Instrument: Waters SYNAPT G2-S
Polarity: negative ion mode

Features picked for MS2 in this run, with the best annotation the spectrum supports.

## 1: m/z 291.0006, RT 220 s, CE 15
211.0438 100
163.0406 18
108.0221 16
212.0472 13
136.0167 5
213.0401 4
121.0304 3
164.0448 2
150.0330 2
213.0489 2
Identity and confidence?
Likely formula C10H12O6S2 ([M-H]-, ion C10H11O6S2-). Class: Organooxygen compounds. (p = 1.00).
Fragment ions: m/z 163.0406 C9H7O3- (loss of CH4O3S2) | m/z 211.0438 C10H11O3S- (loss of SO3) | m/z 213.0401 C9H9O6- (loss of CH2S2)
Possible structures for C10H12O6S2 [M-H]- (probability): CSCCC(=O)c1ccc(O)c(OS(=O)(=O)O)c1 (in silico), p=14% | CSCCC(=O)c1ccc(OS(=O)(=O)O)c(O)c1 (in silico), p=6% | other, p=80%

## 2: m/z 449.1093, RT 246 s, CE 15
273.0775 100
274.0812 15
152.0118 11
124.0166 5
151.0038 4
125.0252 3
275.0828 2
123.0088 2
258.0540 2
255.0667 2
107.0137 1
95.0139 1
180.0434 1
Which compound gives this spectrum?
Likely formula C21H22O11 ([M-H]-, ion C21H21O11-). (p = 0.97).
Fragment ions: m/z 273.0775 C15H13O5- (loss of C6H8O6)

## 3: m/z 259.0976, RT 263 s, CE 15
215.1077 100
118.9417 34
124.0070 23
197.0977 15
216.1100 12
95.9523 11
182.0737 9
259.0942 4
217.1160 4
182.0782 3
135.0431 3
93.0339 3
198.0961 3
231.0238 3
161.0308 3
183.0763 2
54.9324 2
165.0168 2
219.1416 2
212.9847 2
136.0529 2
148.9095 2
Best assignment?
Likely formula C15H16O4 ([M-H]-, ion C15H15O4-). (p = 0.90).
Fragment ions: m/z 197.0977 C14H13O- (loss of CH2O3) | m/z 215.1077 C14H15O2- (loss of CO2)

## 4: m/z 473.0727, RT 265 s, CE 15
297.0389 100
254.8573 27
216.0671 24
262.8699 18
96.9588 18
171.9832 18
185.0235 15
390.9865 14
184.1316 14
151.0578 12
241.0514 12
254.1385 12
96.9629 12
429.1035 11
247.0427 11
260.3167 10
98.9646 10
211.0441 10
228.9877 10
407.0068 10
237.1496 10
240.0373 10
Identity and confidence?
Not annotated.

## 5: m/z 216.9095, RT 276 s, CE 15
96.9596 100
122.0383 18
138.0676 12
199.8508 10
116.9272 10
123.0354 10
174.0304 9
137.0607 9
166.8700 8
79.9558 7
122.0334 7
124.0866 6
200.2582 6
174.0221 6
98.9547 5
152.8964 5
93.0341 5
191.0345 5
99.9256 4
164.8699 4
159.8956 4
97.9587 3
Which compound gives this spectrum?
No confident match or formula.
